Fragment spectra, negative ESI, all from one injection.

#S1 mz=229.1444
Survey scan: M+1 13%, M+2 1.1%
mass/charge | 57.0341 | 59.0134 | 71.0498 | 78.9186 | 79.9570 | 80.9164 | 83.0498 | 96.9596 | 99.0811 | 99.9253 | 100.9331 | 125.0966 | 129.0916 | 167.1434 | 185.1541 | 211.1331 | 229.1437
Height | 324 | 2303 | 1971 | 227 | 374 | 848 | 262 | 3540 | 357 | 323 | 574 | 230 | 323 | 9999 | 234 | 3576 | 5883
assignment | - | C2H3O2- | C4H7O- | - | - | - | - | - | - | - | - | - | - | C11H19O- loss of CH2O3 | - | C12H19O3- loss of H2O | C12H21O4- (precursor)
Ion C12H21O4-, likely [M-H]- of C12H22O4; structure open. Likely class: Fatty Acyls. (p = 0.99). Retention time: 2.3 min. CE 35.

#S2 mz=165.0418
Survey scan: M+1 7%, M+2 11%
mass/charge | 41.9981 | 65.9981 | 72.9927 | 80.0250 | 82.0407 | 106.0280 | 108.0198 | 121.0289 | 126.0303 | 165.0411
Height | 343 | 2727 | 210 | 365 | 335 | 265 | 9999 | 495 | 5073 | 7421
assignment | CNO- cyanate | C3NO- loss of C3H5N3O | - | C3H2N3- loss of C3H3NO2 | C3H4N3- loss of C3HNO2 | - | C4H2N3O- loss of C2H3NO | - | C4H4N3O2- loss of C2HN | C6H5N4O2- (precursor)
Putatively 1-Methylxanthine (C6H6N4O2, [M-H]-): Cn1c(=O)[nH]c2nc[nH]c2c1=O A positional isomer or stereoisomer could give the same spectrum. (Imidazopyrimidines). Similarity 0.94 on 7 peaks. Retention time: 2.3 min. CE 35.

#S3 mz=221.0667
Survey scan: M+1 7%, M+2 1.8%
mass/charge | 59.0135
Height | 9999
assignment | C2H3O2-
Composition C8H13O7-; not identified further. (p = 0.99). Retention time: 2.4 min. CE 35.
Possible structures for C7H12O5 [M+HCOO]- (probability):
- Glyceryl diacetate, CC(=O)OCC(CO)OC(C)=O: 0.25
- [(2R,3S)-1,2-dihydroxy-5-oxopentan-3-yl] acetate, CC(=O)OC(CC=O)C(O)CO: 0.03
- none of these: 0.72

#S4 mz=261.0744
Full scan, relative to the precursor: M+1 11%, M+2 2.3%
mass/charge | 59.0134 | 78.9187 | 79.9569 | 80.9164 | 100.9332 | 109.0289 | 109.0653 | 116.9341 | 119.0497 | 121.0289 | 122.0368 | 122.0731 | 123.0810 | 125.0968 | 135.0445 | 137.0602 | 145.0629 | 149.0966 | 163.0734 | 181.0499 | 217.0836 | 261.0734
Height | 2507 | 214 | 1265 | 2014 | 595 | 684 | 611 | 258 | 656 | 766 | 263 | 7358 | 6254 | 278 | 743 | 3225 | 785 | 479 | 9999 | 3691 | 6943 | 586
assignment | C2H3O2- | - | - | - | - | C6H5O2- | C7H9O- | - | C8H7O- | C7H5O2- | - | C8H10O-• | C8H11O- | - | C8H7O2- | C8H9O2- | C8H10NaO- | C10H13O- | C8H12NaO2- loss of C4H2O3 | C9H9O4- loss of C3H5NaO | C11H14NaO3- loss of CO2 | C12H14NaO5- (precursor)
Ion C12H14NaO5-, likely [M+Na-2H]- of C12H16O5; structure open. This ion alone may not settle the call. (p = 0.93). Retention time: 2.5 min. CE 35.

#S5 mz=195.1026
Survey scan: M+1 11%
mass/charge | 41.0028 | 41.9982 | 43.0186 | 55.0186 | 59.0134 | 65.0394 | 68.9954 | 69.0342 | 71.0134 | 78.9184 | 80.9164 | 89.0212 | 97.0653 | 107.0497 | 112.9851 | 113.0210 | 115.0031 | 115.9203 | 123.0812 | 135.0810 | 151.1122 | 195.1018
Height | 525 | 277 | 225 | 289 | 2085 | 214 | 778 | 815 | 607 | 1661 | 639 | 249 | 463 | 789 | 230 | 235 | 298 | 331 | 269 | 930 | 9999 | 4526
assignment | C2HO- | - | - | - | C2H3O2- | - | - | C4H5O- | C3H3O2- | - | - | - | C6H9O- loss of C5H6O2 | C7H7O- loss of C4H8O2 | - | - | - | - | - | C9H11O- loss of C2H4O2 | C10H15O- loss of CO2 | C11H15O3- (precursor)
Ion C11H15O3-, likely [M-H]- of C11H16O3; structure open. (p = 0.96). Retention time: 2.5 min. CE 35.
Possible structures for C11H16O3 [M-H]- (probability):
- 3-Oxo-2(R)-(2Z)2-penten-1(R)-yl-cyclopentaneacetic acid, CC=CCC1CC(=O)CC1CC(=O)O: 0.12
- 4-(6-methyl-3-oxocyclohexen-1-yl)butanoic acid, CC1CCC(=O)C=C1CCCC(=O)O: 0.08
- 3-(2,6-dimethyl-4-oxocyclohex-2-en-1-yl)propanoic acid, CC1=CC(=O)CC(C)C1CCC(=O)O: 0.03
- none of these: 0.77

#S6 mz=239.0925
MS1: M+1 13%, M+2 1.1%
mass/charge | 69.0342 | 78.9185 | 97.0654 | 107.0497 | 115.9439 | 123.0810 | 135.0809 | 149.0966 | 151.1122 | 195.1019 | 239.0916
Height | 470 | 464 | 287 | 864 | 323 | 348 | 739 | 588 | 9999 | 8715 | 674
assignment | - | - | - | C7H7O- | - | - | C9H11O- | C10H13O- loss of C2H2O4 | C10H15O- loss of C2O4 | C11H15O3- loss of CO2 | C12H15O5- (precursor)
Putatively CMPF (C12H16O5, [M-H]-): CCCc1oc(CCC(=O)O)c(C(=O)O)c1C Isomers are not excluded. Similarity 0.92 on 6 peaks. Retention time: 2.5 min. CE 35.

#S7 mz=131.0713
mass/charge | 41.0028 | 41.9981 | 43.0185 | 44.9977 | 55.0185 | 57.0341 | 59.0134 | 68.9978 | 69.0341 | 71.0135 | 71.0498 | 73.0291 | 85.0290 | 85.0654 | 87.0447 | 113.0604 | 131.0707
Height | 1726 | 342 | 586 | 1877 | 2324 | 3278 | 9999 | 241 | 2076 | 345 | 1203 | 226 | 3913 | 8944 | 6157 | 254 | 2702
assignment | C2HO- loss of C4H10O2 | - | C2H3O- loss of C4H8O2 | CHO2- loss of C5H10O | C3H3O- loss of C3H8O2 | C3H5O- loss of C3H6O2 | C2H3O2- loss of C4H8O | - | C4H5O- loss of C2H6O2 | - | C4H7O- loss of C2H4O2 | - | C4H5O2- loss of C2H6O | C5H9O- loss of CH2O2 | C4H7O2- loss of C2H4O | - | C6H11O3- (precursor)
Composition C6H11O3-; not identified further. (p = 1.00). Retention time: 2.8 min. CE 35.

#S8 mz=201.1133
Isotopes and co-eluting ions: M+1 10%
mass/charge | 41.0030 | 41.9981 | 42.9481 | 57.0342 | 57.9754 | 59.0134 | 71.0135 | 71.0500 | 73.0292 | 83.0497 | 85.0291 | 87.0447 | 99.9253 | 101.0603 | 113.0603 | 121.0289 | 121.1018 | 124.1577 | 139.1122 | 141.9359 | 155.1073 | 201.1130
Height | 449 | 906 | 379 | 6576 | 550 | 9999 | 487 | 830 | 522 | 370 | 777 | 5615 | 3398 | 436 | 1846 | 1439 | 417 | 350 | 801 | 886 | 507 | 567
assignment | C2HO- | - | - | C3H5O- | - | C2H3O2- | C3H3O2- | C4H7O- | C3H5O2- | - | C4H5O2- | C4H7O2- | - | C5H9O2- | C6H9O2- loss of C4H8O2 | C7H5O2- loss of C3H12O2 | C9H13- loss of CH4O4 | - | C9H15O- loss of CH2O3 | - | C9H15O2- loss of CH2O2 | C10H17O4- (precursor)
Composition C10H17O4-; not identified further. (p = 1.00). Retention time: 2.8 min. CE 35.

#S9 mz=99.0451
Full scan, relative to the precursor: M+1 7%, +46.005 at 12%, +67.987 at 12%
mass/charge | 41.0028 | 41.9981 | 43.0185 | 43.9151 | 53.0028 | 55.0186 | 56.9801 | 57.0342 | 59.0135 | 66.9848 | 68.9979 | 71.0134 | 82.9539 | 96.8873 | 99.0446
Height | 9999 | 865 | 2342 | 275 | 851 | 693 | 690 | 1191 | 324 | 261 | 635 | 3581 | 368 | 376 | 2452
assignment | C2HO- loss of C3H6O | - | C2H3O- loss of C3H4O | - | C3HO- loss of C2H6O | C3H3O- loss of C2H4O | - | C3H5O- loss of C2H2O | - | - | C3HO2- loss of C2H6 | C3H3O2- loss of C2H4 | - | - | C5H7O2- (precursor)
Ion C5H7O2-, likely [M-H]- of C5H8O2; structure open. (p = 0.89). Retention time: 2.9 min. CE 35.
Possible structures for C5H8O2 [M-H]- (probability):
- 4-hydroxy-3-penten-2-one, CC(=O)C=C(C)O: 0.46
- Cyclobutanecarboxylic acid, O=C(O)C1CCC1: 0.08
- Allyl acetate, C=CCOC(C)=O: 0.05
- none of these: 0.41

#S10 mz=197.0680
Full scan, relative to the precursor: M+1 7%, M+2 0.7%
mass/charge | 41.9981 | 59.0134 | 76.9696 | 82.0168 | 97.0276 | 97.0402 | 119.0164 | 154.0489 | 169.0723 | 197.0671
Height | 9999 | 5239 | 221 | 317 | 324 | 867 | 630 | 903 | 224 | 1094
assignment | CNO- | C2H3O2- | - | - | - | C4H5N2O- | - | - | - | C7H9N4O3- (precursor)
Ion C7H9N4O3-, likely [M-H]- of C7H10N4O3; structure open. (p = 0.98). Retention time: 2.9 min. CE 35.

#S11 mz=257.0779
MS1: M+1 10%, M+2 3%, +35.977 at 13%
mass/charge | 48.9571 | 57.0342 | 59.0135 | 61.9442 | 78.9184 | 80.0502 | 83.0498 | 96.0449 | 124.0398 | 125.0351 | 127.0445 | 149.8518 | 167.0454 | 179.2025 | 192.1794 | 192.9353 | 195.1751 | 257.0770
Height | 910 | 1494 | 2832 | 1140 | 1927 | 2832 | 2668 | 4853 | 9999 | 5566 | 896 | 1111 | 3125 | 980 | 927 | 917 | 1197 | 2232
assignment | - | - | C2H3O2- | - | - | C5H6N- | - | C5H6NO- | C6H6NO2- | C5H5N2O2- | - | - | C7H7N2O3- loss of C3H6O3 | - | - | - | - | C10H13N2O6- (precursor)
Level 3: C10H14N2O6 | [M-H]- | 5-Methyluridine or isomer | n1(C2OC(CO)C(O)C2O)cc(C)c(=O)[nH]c1=O. (Nucleosides, nucleotides, and analogues > Pyrimidine nucleosides). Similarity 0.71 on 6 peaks. Retention time: 3.4 min. CE 35.

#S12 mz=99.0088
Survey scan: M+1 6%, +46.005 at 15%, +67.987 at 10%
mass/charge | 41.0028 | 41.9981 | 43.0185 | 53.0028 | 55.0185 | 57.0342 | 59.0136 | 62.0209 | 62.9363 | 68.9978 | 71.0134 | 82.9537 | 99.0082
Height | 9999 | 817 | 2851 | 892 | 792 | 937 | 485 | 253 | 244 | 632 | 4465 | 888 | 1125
assignment | C2HO- loss of C2H2O2 | - | C2H3O- loss of C2O2 | C3HO- loss of CH2O2 | C3H3O- loss of CO2 | - | - | - | - | C3HO2- loss of CH2O | C3H3O2- loss of CO | - | C4H3O3- (precursor)
Composition C4H3O3-; not identified further. (p = 1.00). Retention time: 3.5 min. CE 35.

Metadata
Sample origin: Homo sapiens
Acquired on: Thermo Orbitrap Fusion Lumos Tribrid
Run details: treatment: CD19 CAR T cell therapy; time: day 28 after CAR T infusion; clinical group: leukemia, short-term responder to CD19 CAR T therapy; material: bone marrow serum; method: HILIC negative; sample source: Bone marrow serum
Dataset: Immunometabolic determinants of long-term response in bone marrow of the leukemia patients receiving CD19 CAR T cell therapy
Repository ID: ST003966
